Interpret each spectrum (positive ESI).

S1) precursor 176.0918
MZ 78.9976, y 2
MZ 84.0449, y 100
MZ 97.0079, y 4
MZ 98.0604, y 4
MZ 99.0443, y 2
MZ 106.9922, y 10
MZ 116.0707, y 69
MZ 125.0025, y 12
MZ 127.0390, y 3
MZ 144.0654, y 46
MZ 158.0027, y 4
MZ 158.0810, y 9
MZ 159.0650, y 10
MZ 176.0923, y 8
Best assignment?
Composition C7H14NO4+; not identified further. Likely class: Carboxylic acids and derivatives. Estimated probability 1.00. Retention time: 1.0 min.
Assigned peaks: 176.0923 C7H14NO4+ precursor; 159.0650 C7H11O4+ (NH3 lost); 158.0810 C7H12NO3+ (H2O lost); 144.0654 C6H10NO3+ (CH4O lost); 116.0707 C5H10NO2+ (C2H4O2 lost); 98.0604 C5H8NO+ (C2H6O3 lost); 84.0449 C4H6NO+ (C3H8O3 lost)

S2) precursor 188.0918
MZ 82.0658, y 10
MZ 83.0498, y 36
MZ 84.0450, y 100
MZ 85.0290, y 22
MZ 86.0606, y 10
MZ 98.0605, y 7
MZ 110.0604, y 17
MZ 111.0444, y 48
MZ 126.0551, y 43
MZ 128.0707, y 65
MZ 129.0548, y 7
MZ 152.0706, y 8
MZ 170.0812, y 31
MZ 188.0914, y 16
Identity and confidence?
Composition C8H14NO4+; not identified further. Likely class: Organooxygen compounds. Estimated probability 1.00. Retention time: 1.0 min.
Assigned peaks: 188.0914 C8H14NO4+ precursor; 170.0812 C8H12NO3+ (H2O lost); 152.0706 C8H10NO2+ (2 H2O lost); 129.0548 C6H9O3+ (C2H5NO lost); 128.0707 C6H10NO2+ (C2H4O2 lost); 126.0551 C6H8NO2+ (C2H6O2 lost); 111.0444 C6H7O2+ (C2H7NO2 lost); 110.0604 C6H8NO+ (C2H6O3 lost); 98.0605 C5H8NO+ (C3H6O3 lost); 86.0606 C4H8NO+; 85.0290 C4H5O2+; 84.0450 C4H6NO+; 83.0498 C5H7O+; 82.0658 C5H8N+

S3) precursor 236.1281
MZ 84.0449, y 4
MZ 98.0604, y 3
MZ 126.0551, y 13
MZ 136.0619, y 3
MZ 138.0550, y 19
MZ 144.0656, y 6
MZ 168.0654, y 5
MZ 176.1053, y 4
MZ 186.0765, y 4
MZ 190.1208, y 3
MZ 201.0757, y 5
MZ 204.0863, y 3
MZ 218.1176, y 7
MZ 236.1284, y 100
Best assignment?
Composition C13H18NO3+; not identified further. Estimated probability 0.97. Retention time: 1.1 min.
Assigned peaks: 236.1284 C13H18NO3+ precursor; 218.1176 C13H16NO2+ (H2O lost); 168.0654 C8H10NO3+ (C5H8 lost); 144.0656 C6H10NO3+ (C7H8 lost); 138.0550 C7H8NO2+ (C6H10O lost); 126.0551 C6H8NO2+; 98.0604 C5H8NO+; 84.0449 C4H6NO+

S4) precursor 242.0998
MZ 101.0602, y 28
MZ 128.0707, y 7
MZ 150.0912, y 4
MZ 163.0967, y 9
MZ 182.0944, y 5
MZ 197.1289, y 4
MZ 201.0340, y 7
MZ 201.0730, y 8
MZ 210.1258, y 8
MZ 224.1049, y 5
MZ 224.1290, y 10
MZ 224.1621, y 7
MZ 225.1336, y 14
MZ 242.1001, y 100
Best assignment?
Likely formula C9H17NO5 ([M+Na]+, ion C9H17NNaO5+). Likely class: Organooxygen compounds. Another ion of the same compound would help confirm this. Estimated probability 0.93. Retention time: 1.1 min.
Assigned peaks: 242.1001 C9H17NNaO5+ precursor; 201.0730 C7H14NaO5+ (C2H3N lost); 163.0967 C7H15O4+ (C2H2NNaO lost); 150.0912 C9H12NO+ (H5NaO4 lost); 128.0707 C6H10NO2+; 101.0602 C5H9O2+

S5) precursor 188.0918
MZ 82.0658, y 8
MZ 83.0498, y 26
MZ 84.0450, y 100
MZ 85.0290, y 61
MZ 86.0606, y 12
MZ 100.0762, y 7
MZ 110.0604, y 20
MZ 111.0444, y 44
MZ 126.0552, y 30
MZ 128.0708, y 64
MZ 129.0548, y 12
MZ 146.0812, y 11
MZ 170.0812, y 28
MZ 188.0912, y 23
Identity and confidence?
Composition C8H14NO4+; not identified further. Likely class: Organooxygen compounds. Estimated probability 1.00. Retention time: 1.1 min.
Assigned peaks: 188.0912 C8H14NO4+ precursor; 170.0812 C8H12NO3+ (H2O lost); 146.0812 C6H12NO3+ (C2H2O lost); 129.0548 C6H9O3+ (C2H5NO lost); 128.0708 C6H10NO2+ (C2H4O2 lost); 126.0552 C6H8NO2+ (C2H6O2 lost); 111.0444 C6H7O2+ (C2H7NO2 lost); 110.0604 C6H8NO+ (C2H6O3 lost); 100.0762 C5H10NO+ (C3H4O3 lost); 86.0606 C4H8NO+; 85.0290 C4H5O2+; 84.0450 C4H6NO+; 83.0498 C5H7O+; 82.0658 C5H8N+

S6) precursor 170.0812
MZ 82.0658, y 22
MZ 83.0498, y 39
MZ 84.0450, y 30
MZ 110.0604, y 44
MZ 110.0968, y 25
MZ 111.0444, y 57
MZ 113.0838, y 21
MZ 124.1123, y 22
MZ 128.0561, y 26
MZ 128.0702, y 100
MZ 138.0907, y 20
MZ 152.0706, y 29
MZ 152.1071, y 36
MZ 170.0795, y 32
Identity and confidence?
Composition C8H12NO3+; not identified further. Estimated probability 1.00. Retention time: 1.1 min.
Assigned peaks: 170.0795 C8H12NO3+ precursor; 152.0706 C8H10NO2+ (H2O lost); 128.0702 C6H10NO2+ (C2H2O lost); 111.0444 C6H7O2+ (C2H5NO lost); 110.0604 C6H8NO+ (C2H4O2 lost); 84.0450 C4H6NO+ (C4H6O2 lost); 83.0498 C5H7O+ (C3H5NO2 lost); 82.0658 C5H8N+ (C3H4O3 lost)

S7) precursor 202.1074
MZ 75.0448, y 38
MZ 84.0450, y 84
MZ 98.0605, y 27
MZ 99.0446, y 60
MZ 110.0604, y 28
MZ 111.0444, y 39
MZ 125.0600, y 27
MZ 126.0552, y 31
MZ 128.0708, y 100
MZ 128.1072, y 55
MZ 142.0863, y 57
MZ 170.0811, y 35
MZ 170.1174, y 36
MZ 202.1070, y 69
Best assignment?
Composition C9H16NO4+; not identified further. Estimated probability 1.00. Retention time: 1.2 min.
Assigned peaks: 202.1070 C9H16NO4+ precursor; 170.0811 C8H12NO3+ (CH4O lost); 142.0863 C7H12NO2+ (C2H4O2 lost); 128.1072 C7H14NO+ (C2H2O3 lost); 128.0708 C6H10NO2+ (C3H6O2 lost); 126.0552 C6H8NO2+ (C3H8O2 lost); 125.0600 C7H9O2+ (C2H7NO2 lost); 111.0444 C6H7O2+ (C3H9NO2 lost); 110.0604 C6H8NO+ (C3H8O3 lost); 99.0446 C5H7O2+; 98.0605 C5H8NO+; 84.0450 C4H6NO+; 75.0448 C3H7O2+

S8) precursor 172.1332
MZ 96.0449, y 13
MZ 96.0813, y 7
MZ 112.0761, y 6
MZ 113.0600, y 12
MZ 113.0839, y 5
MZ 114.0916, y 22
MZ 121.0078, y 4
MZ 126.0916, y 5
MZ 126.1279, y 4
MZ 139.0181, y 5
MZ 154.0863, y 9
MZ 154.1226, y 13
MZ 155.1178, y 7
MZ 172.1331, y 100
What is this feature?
Composition C9H18NO2+; not identified further. Estimated probability 0.99. Retention time: 1.2 min.
Assigned peaks: 172.1331 C9H18NO2+ precursor; 154.1226 C9H16NO+ (H2O lost); 126.1279 C8H16N+ (CH2O2 lost); 126.0916 C7H12NO+ (C2H6O lost); 114.0916 C6H12NO+ (C3H6O lost); 113.0600 C6H9O2+ (C3H9N lost); 112.0761 C6H10NO+ (C3H8O lost); 96.0813 C6H10N+ (C3H8O2 lost)

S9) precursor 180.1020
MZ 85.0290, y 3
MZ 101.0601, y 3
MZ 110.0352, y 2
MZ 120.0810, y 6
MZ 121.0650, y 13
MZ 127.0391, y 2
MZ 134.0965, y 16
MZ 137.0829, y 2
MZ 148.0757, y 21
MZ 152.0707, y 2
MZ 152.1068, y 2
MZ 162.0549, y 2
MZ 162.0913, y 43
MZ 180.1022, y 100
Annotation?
Likely formula C10H13NO2 ([M+H]+, ion C10H14NO2+). Estimated probability 0.83. Retention time: 1.2 min.
Assigned peaks: 180.1022 C10H14NO2+ precursor; 162.0913 C10H12NO+ (H2O lost); 152.1068 C9H14NO+ (CO lost); 152.0707 C8H10NO2+ (C2H4 lost); 148.0757 C9H10NO+ (CH4O lost); 134.0965 C9H12N+ (CH2O2 lost); 121.0650 C8H9O+ (C2H5NO lost); 120.0810 C8H10N+ (C2H4O2 lost); 101.0601 C5H9O2+ (C5H5N lost); 85.0290 C4H5O2+ (C6H9N lost)

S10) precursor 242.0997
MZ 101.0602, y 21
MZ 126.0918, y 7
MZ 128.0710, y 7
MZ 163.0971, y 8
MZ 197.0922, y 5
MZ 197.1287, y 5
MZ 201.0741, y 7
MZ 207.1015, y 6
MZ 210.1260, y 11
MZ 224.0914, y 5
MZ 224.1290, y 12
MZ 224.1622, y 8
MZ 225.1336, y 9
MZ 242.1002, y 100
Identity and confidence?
Likely formula C9H17NO5 ([M+Na]+, ion C9H17NNaO5+). Likely class: Organooxygen compounds. Another ion of the same compound would help confirm this. Estimated probability 0.93. Retention time: 1.2 min.
Assigned peaks: 242.1002 C9H17NNaO5+ precursor; 201.0741 C7H14NaO5+ (C2H3N lost); 163.0971 C7H15O4+ (C2H2NNaO lost); 128.0710 C6H10NO2+; 126.0918 C7H12NO+; 101.0602 C5H9O2+

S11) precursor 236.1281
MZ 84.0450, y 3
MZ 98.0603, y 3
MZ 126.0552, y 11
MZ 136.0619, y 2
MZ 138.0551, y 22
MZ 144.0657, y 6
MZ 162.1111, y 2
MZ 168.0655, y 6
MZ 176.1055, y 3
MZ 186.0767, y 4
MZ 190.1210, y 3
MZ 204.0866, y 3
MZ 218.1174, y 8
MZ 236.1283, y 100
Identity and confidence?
Composition C13H18NO3+; not identified further. Estimated probability 0.99. Retention time: 1.2 min.
Assigned peaks: 236.1283 C13H18NO3+ precursor; 218.1174 C13H16NO2+ (H2O lost); 168.0655 C8H10NO3+ (C5H8 lost); 144.0657 C6H10NO3+ (C7H8 lost); 138.0551 C7H8NO2+ (C6H10O lost); 126.0552 C6H8NO2+; 98.0603 C5H8NO+; 84.0450 C4H6NO+

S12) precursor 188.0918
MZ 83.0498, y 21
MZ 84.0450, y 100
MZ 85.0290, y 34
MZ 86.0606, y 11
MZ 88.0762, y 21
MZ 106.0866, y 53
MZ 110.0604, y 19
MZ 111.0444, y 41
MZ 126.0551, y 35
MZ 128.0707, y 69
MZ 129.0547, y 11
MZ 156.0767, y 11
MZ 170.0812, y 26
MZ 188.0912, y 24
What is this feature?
Composition C8H14NO4+; not identified further. May be an in-source fragment. Estimated probability 1.00. Retention time: 1.2 min.
Assigned peaks: 188.0912 C8H14NO4+ precursor; 170.0812 C8H12NO3+ (H2O lost); 129.0547 C6H9O3+ (C2H5NO lost); 128.0707 C6H10NO2+ (C2H4O2 lost); 126.0551 C6H8NO2+ (C2H6O2 lost); 111.0444 C6H7O2+ (C2H7NO2 lost); 110.0604 C6H8NO+ (C2H6O3 lost); 106.0866 C4H12NO2+ (C4H2O2 lost); 88.0762 C4H10NO+; 86.0606 C4H8NO+; 85.0290 C4H5O2+; 84.0450 C4H6NO+; 83.0498 C5H7O+

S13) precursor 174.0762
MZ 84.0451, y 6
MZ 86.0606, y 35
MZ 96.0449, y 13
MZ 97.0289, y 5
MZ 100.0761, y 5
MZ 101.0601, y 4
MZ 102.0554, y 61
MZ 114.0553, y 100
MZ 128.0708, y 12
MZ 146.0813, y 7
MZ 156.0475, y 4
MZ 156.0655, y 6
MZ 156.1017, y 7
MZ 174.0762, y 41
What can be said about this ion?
Composition C7H12NO4+; not identified further. Likely class: Carboxylic acids and derivatives. Estimated probability 0.99. Retention time: 1.2 min.
Assigned peaks: 174.0762 C7H12NO4+ precursor; 156.0655 C7H10NO3+ (H2O lost); 146.0813 C6H12NO3+ (CO lost); 128.0708 C6H10NO2+ (CH2O2 lost); 114.0553 C5H8NO2+ (C2H4O2 lost); 102.0554 C4H8NO2+ (C3H4O2 lost); 101.0601 C5H9O2+ (C2H3NO2 lost); 100.0761 C5H10NO+ (C2H2O3 lost); 97.0289 C5H5O2+ (C2H7NO2 lost); 96.0449 C5H6NO+ (C2H6O3 lost); 86.0606 C4H8NO+ (C3H4O3 lost); 84.0451 C4H6NO+ (C3H6O3 lost)

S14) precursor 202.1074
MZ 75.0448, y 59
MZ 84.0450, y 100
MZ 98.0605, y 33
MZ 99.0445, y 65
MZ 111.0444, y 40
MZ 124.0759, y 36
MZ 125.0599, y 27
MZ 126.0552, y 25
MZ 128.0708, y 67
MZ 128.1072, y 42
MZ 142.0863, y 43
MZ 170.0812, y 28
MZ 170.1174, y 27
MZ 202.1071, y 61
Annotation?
Composition C9H16NO4+; not identified further. Estimated probability 1.00. Retention time: 1.3 min.
Assigned peaks: 202.1071 C9H16NO4+ precursor; 170.0812 C8H12NO3+ (CH4O lost); 142.0863 C7H12NO2+ (C2H4O2 lost); 128.1072 C7H14NO+ (C2H2O3 lost); 128.0708 C6H10NO2+ (C3H6O2 lost); 126.0552 C6H8NO2+ (C3H8O2 lost); 125.0599 C7H9O2+ (C2H7NO2 lost); 124.0759 C7H10NO+ (C2H6O3 lost); 111.0444 C6H7O2+ (C3H9NO2 lost); 99.0445 C5H7O2+; 98.0605 C5H8NO+; 84.0450 C4H6NO+; 75.0448 C3H7O2+
Structure candidates for C9H17NO5 [M+H-H2O]+, most likely first: COC1OC(C)C(O)C(NC(C)=O)C1O 0.10; other 0.90

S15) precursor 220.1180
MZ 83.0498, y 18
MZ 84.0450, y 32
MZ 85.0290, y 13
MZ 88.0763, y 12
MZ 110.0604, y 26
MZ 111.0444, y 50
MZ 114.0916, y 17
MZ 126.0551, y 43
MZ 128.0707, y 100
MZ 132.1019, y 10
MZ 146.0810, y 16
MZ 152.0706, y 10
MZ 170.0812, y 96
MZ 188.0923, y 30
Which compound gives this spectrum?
Likely formula C9H17NO5 ([M+H]+, ion C9H18NO5+). Likely class: Organooxygen compounds. Estimated probability 0.99. Retention time: 1.3 min.
Assigned peaks: 188.0923 C8H14NO4+ (CH4O lost); 170.0812 C8H12NO3+ (CH6O2 lost); 152.0706 C8H10NO2+ (CH8O3 lost); 146.0810 C6H12NO3+ (C3H6O2 lost); 132.1019 C6H14NO2+ (C3H4O3 lost); 128.0707 C6H10NO2+ (C3H8O3 lost); 126.0551 C6H8NO2+ (C3H10O3 lost); 114.0916 C6H12NO+; 111.0444 C6H7O2+; 110.0604 C6H8NO+; 88.0763 C4H10NO+; 85.0290 C4H5O2+; 84.0450 C4H6NO+; 83.0498 C5H7O+

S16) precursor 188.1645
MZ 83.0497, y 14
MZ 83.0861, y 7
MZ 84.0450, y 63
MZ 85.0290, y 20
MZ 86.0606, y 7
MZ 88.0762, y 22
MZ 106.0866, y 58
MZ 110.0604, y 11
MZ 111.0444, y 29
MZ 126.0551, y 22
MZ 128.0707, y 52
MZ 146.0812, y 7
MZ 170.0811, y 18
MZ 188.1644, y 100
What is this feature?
Likely formula C10H21NO2 ([M+H]+, ion C10H22NO2+). Estimated probability 0.98. Retention time: 1.3 min.
Assigned peaks: 188.1644 C10H22NO2+ precursor; 106.0866 C4H12NO2+ (C6H10 lost); 88.0762 C4H10NO+; 86.0606 C4H8NO+; 85.0290 C4H5O2+; 84.0450 C4H6NO+; 83.0861 C6H11+; 83.0497 C5H7O+
Structure candidates for C10H21NO2 [M+H]+, most likely first: Cyclohexyldiethanolamine, OCCN(CCO)C1CCCCC1 0.13; other 0.87

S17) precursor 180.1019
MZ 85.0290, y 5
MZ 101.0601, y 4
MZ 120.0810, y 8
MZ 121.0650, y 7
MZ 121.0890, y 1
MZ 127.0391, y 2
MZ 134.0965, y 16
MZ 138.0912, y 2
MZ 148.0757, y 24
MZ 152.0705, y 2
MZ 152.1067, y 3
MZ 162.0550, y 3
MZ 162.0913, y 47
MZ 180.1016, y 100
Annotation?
Likely formula C10H13NO2 ([M+H]+, ion C10H14NO2+). Estimated probability 0.84. Retention time: 1.3 min.
Assigned peaks: 180.1016 C10H14NO2+ precursor; 162.0913 C10H12NO+ (H2O lost); 152.1067 C9H14NO+ (CO lost); 152.0705 C8H10NO2+ (C2H4 lost); 148.0757 C9H10NO+ (CH4O lost); 138.0912 C8H12NO+ (C2H2O lost); 134.0965 C9H12N+ (CH2O2 lost); 121.0650 C8H9O+ (C2H5NO lost); 120.0810 C8H10N+ (C2H4O2 lost); 101.0601 C5H9O2+ (C5H5N lost); 85.0290 C4H5O2+ (C6H9N lost)

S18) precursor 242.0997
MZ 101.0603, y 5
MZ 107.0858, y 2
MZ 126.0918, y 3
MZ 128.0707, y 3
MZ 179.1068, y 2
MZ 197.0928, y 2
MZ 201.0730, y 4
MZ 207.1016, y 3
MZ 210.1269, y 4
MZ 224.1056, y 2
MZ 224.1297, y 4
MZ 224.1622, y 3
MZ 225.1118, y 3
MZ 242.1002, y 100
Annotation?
Likely formula C9H17NO5 ([M+Na]+, ion C9H17NNaO5+). Likely class: Organooxygen compounds. Another ion of the same compound would help confirm this. Estimated probability 0.92. Retention time: 1.3 min.
Assigned peaks: 242.1002 C9H17NNaO5+ precursor; 201.0730 C7H14NaO5+ (C2H3N lost); 128.0707 C6H10NO2+; 126.0918 C7H12NO+; 107.0858 C8H11+; 101.0603 C5H9O2+

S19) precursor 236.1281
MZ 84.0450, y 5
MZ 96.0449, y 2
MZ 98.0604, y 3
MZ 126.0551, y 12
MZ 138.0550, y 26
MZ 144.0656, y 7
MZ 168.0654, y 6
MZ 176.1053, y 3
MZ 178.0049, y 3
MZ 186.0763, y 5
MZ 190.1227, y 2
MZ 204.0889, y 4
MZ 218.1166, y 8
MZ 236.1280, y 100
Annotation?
Composition C13H18NO3+; not identified further. Estimated probability 0.99. Retention time: 1.3 min.
Assigned peaks: 236.1280 C13H18NO3+ precursor; 190.1227 C12H16NO+ (CH2O2 lost); 168.0654 C8H10NO3+ (C5H8 lost); 144.0656 C6H10NO3+ (C7H8 lost); 138.0550 C7H8NO2+ (C6H10O lost); 126.0551 C6H8NO2+; 98.0604 C5H8NO+; 96.0449 C5H6NO+; 84.0450 C4H6NO+

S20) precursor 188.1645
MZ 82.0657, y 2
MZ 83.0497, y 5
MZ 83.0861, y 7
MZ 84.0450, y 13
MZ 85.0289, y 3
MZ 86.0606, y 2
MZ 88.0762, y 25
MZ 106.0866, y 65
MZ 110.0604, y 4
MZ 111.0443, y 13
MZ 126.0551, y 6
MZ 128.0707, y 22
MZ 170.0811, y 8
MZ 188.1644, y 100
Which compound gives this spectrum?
Likely formula C10H21NO2 ([M+H]+, ion C10H22NO2+). Estimated probability 0.98. Retention time: 1.4 min.
Assigned peaks: 188.1644 C10H22NO2+ precursor; 106.0866 C4H12NO2+ (C6H10 lost); 88.0762 C4H10NO+; 85.0289 C4H5O2+; 84.0450 C4H6NO+; 83.0861 C6H11+; 83.0497 C5H7O+
Structure candidates for C10H21NO2 [M+H]+, most likely first: Cyclohexyldiethanolamine, OCCN(CCO)C1CCCCC1 0.13; other 0.87

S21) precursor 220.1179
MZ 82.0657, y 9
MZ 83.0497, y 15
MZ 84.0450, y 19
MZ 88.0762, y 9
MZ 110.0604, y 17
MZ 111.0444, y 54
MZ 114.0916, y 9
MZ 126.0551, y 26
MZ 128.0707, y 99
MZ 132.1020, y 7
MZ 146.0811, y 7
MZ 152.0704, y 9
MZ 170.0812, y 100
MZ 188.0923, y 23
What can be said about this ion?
Likely formula C9H17NO5 ([M+H]+, ion C9H18NO5+). Likely class: Organooxygen compounds. Estimated probability 0.98. Retention time: 1.4 min.
Assigned peaks: 188.0923 C8H14NO4+ (CH4O lost); 170.0812 C8H12NO3+ (CH6O2 lost); 152.0704 C8H10NO2+ (CH8O3 lost); 146.0811 C6H12NO3+ (C3H6O2 lost); 132.1020 C6H14NO2+ (C3H4O3 lost); 128.0707 C6H10NO2+ (C3H8O3 lost); 126.0551 C6H8NO2+ (C3H10O3 lost); 114.0916 C6H12NO+; 111.0444 C6H7O2+; 110.0604 C6H8NO+; 88.0762 C4H10NO+; 84.0450 C4H6NO+; 83.0497 C5H7O+; 82.0657 C5H8N+

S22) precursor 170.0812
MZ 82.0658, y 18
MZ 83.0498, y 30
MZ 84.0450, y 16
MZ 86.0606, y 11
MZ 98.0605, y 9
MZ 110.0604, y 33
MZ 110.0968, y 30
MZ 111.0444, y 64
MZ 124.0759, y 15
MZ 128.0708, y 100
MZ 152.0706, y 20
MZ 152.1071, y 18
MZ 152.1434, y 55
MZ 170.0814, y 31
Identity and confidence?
Composition C8H12NO3+; not identified further. May be an in-source fragment. Estimated probability 1.00. Retention time: 1.4 min.
Assigned peaks: 170.0814 C8H12NO3+ precursor; 152.0706 C8H10NO2+ (H2O lost); 128.0708 C6H10NO2+ (C2H2O lost); 124.0759 C7H10NO+ (CH2O2 lost); 111.0444 C6H7O2+ (C2H5NO lost); 110.0604 C6H8NO+ (C2H4O2 lost); 98.0605 C5H8NO+ (C3H4O2 lost); 86.0606 C4H8NO+ (C4H4O2 lost); 84.0450 C4H6NO+ (C4H6O2 lost); 83.0498 C5H7O+ (C3H5NO2 lost); 82.0658 C5H8N+ (C3H4O3 lost)

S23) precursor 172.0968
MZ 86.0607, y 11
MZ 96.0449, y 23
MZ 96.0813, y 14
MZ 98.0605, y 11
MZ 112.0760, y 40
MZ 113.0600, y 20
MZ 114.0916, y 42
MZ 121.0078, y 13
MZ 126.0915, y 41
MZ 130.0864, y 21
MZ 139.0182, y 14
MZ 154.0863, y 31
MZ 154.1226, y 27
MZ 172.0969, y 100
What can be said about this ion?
Likely formula C8H13NO3 ([M+H]+, ion C8H14NO3+). Estimated probability 0.83. Retention time: 1.4 min.
Assigned peaks: 172.0969 C8H14NO3+ precursor; 154.0863 C8H12NO2+ (H2O lost); 130.0864 C6H12NO2+ (C2H2O lost); 126.0915 C7H12NO+ (CH2O2 lost); 114.0916 C6H12NO+ (C2H2O2 lost); 113.0600 C6H9O2+ (C2H5NO lost); 112.0760 C6H10NO+ (C2H4O2 lost); 98.0605 C5H8NO+ (C3H6O2 lost); 96.0813 C6H10N+ (C2H4O3 lost); 96.0449 C5H6NO+ (C3H8O2 lost); 86.0607 C4H8NO+ (C4H6O2 lost)

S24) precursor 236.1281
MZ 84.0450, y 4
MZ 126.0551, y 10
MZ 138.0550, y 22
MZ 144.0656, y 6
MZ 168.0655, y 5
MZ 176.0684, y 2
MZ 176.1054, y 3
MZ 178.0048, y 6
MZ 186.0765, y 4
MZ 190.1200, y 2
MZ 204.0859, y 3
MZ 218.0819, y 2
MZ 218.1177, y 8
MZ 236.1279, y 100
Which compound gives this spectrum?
Composition C13H18NO3+; not identified further. Estimated probability 0.99. Retention time: 1.4 min.
Assigned peaks: 236.1279 C13H18NO3+ precursor; 218.1177 C13H16NO2+ (H2O lost); 168.0655 C8H10NO3+ (C5H8 lost); 144.0656 C6H10NO3+ (C7H8 lost); 138.0550 C7H8NO2+ (C6H10O lost); 126.0551 C6H8NO2+; 84.0450 C4H6NO+

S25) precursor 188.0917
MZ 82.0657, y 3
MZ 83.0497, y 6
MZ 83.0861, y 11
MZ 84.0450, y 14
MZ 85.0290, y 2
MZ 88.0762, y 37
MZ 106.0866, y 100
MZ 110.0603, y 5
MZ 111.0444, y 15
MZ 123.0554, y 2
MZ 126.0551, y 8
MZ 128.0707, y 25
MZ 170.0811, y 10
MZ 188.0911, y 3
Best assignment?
Composition C8H14NO4+; not identified further. May be an in-source fragment. Estimated probability 1.00. Retention time: 1.4 min.
Assigned peaks: 188.0911 C8H14NO4+ precursor; 170.0811 C8H12NO3+ (H2O lost); 128.0707 C6H10NO2+ (C2H4O2 lost); 126.0551 C6H8NO2+ (C2H6O2 lost); 111.0444 C6H7O2+ (C2H7NO2 lost); 110.0603 C6H8NO+ (C2H6O3 lost); 106.0866 C4H12NO2+ (C4H2O2 lost); 88.0762 C4H10NO+; 84.0450 C4H6NO+; 83.0861 C6H11+; 83.0497 C5H7O+

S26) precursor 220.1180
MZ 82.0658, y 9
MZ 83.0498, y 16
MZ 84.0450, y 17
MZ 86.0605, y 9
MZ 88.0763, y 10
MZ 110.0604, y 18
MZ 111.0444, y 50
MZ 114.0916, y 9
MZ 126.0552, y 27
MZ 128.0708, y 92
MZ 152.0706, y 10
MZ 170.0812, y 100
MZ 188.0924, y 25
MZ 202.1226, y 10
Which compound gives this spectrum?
Likely formula C9H17NO5 ([M+H]+, ion C9H18NO5+). Likely class: Organooxygen compounds. Estimated probability 0.98. Retention time: 1.5 min.
Assigned peaks: 188.0924 C8H14NO4+ (CH4O lost); 170.0812 C8H12NO3+ (CH6O2 lost); 152.0706 C8H10NO2+ (CH8O3 lost); 128.0708 C6H10NO2+ (C3H8O3 lost); 126.0552 C6H8NO2+ (C3H10O3 lost); 114.0916 C6H12NO+; 111.0444 C6H7O2+; 110.0604 C6H8NO+; 88.0763 C4H10NO+; 86.0605 C4H8NO+; 84.0450 C4H6NO+; 83.0498 C5H7O+; 82.0658 C5H8N+

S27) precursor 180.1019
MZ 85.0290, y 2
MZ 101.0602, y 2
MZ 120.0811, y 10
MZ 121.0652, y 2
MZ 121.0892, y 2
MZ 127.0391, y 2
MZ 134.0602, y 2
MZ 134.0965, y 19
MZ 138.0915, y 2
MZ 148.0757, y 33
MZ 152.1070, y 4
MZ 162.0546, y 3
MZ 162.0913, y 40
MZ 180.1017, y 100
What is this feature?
Likely formula C10H13NO2 ([M+H]+, ion C10H14NO2+). Estimated probability 0.84. Retention time: 1.5 min.
Assigned peaks: 180.1017 C10H14NO2+ precursor; 162.0913 C10H12NO+ (H2O lost); 152.1070 C9H14NO+ (CO lost); 148.0757 C9H10NO+ (CH4O lost); 138.0915 C8H12NO+ (C2H2O lost); 134.0965 C9H12N+ (CH2O2 lost); 134.0602 C8H8NO+ (C2H6O lost); 121.0652 C8H9O+ (C2H5NO lost); 120.0811 C8H10N+ (C2H4O2 lost); 101.0602 C5H9O2+ (C5H5N lost); 85.0290 C4H5O2+ (C6H9N lost)

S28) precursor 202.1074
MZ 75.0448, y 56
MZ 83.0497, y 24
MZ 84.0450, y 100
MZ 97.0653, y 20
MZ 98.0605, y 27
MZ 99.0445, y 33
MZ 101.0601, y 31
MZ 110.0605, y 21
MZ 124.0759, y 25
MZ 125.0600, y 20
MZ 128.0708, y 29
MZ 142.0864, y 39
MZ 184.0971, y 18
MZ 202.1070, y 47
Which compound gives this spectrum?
Composition C9H16NO4+; not identified further. Estimated probability 1.00. Retention time: 1.5 min.
Assigned peaks: 202.1070 C9H16NO4+ precursor; 184.0971 C9H14NO3+ (H2O lost); 142.0864 C7H12NO2+ (C2H4O2 lost); 128.0708 C6H10NO2+ (C3H6O2 lost); 125.0600 C7H9O2+ (C2H7NO2 lost); 124.0759 C7H10NO+ (C2H6O3 lost); 110.0605 C6H8NO+ (C3H8O3 lost); 101.0601 C5H9O2+; 99.0445 C5H7O2+; 98.0605 C5H8NO+; 97.0653 C6H9O+; 84.0450 C4H6NO+; 83.0497 C5H7O+; 75.0448 C3H7O2+

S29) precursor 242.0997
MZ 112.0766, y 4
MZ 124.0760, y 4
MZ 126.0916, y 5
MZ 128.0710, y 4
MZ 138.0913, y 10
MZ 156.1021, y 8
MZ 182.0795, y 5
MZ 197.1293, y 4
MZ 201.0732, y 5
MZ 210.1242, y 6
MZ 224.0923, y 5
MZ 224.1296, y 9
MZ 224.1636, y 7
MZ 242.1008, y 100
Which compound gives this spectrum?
Likely formula C9H17NO5 ([M+Na]+, ion C9H17NNaO5+). Likely class: Organooxygen compounds. Another ion of the same compound would help confirm this. Estimated probability 0.93. Retention time: 1.5 min.
Assigned peaks: 242.1008 C9H17NNaO5+ precursor; 201.0732 C7H14NaO5+ (C2H3N lost); 182.0795 C7H13NNaO3+ (C2H4O2 lost); 156.1021 C8H14NO2+ (CH3NaO3 lost); 138.0913 C8H12NO+; 128.0710 C6H10NO2+; 126.0916 C7H12NO+; 124.0760 C7H10NO+; 112.0766 C6H10NO+

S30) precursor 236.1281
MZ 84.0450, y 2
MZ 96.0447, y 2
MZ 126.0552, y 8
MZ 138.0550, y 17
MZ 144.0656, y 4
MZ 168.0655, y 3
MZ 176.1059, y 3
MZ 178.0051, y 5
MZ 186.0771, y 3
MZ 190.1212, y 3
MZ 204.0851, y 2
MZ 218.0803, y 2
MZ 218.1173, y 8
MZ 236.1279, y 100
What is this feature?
Composition C13H18NO3+; not identified further. Estimated probability 0.99. Retention time: 1.5 min.
Assigned peaks: 236.1279 C13H18NO3+ precursor; 218.1173 C13H16NO2+ (H2O lost); 168.0655 C8H10NO3+ (C5H8 lost); 144.0656 C6H10NO3+ (C7H8 lost); 138.0550 C7H8NO2+ (C6H10O lost); 126.0552 C6H8NO2+; 96.0447 C5H6NO+; 84.0450 C4H6NO+

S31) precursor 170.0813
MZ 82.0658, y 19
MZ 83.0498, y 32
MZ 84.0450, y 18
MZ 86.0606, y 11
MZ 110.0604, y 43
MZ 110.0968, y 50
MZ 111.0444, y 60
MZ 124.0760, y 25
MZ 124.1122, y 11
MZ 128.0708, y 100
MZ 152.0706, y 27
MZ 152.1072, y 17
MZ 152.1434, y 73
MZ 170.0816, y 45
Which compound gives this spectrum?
Composition C8H12NO3+; not identified further. May be an in-source fragment. Estimated probability 1.00. Retention time: 1.5 min.
Assigned peaks: 170.0816 C8H12NO3+ precursor; 152.0706 C8H10NO2+ (H2O lost); 128.0708 C6H10NO2+ (C2H2O lost); 124.0760 C7H10NO+ (CH2O2 lost); 111.0444 C6H7O2+ (C2H5NO lost); 110.0604 C6H8NO+ (C2H4O2 lost); 86.0606 C4H8NO+ (C4H4O2 lost); 84.0450 C4H6NO+ (C4H6O2 lost); 83.0498 C5H7O+ (C3H5NO2 lost); 82.0658 C5H8N+ (C3H4O3 lost)

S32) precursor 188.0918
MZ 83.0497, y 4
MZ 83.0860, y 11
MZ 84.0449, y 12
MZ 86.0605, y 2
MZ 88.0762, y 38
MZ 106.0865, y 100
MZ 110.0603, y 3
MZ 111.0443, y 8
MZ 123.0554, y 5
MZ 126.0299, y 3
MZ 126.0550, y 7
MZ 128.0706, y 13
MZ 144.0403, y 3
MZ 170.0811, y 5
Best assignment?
Composition C8H14NO4+; not identified further. May be an in-source fragment. Estimated probability 0.94. Retention time: 1.5 min.
Assigned peaks: 170.0811 C8H12NO3+ (H2O lost); 128.0706 C6H10NO2+ (C2H4O2 lost); 126.0550 C6H8NO2+ (C2H6O2 lost); 111.0443 C6H7O2+ (C2H7NO2 lost); 106.0865 C4H12NO2+ (C4H2O2 lost); 88.0762 C4H10NO+; 84.0449 C4H6NO+; 83.0860 C6H11+

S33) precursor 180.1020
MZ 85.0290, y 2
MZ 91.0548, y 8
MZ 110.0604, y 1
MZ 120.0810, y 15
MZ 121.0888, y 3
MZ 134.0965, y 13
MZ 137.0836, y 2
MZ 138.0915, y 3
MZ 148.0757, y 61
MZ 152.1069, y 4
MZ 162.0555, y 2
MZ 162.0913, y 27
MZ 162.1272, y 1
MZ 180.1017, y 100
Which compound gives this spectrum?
Likely formula C10H13NO2 ([M+H]+, ion C10H14NO2+). Estimated probability 0.77. Retention time: 1.6 min.
Assigned peaks: 180.1017 C10H14NO2+ precursor; 162.0913 C10H12NO+ (H2O lost); 152.1069 C9H14NO+ (CO lost); 148.0757 C9H10NO+ (CH4O lost); 138.0915 C8H12NO+ (C2H2O lost); 134.0965 C9H12N+ (CH2O2 lost); 120.0810 C8H10N+ (C2H4O2 lost); 91.0548 C7H7+ (C3H7NO2 lost)

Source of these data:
Source given for the study: environmental samples
Instrument: Q Exactive
Preparation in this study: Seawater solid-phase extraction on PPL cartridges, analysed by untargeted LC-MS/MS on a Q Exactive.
This injection: extract: PPL solid-phase extraction; material: coastal sea water DOM
Data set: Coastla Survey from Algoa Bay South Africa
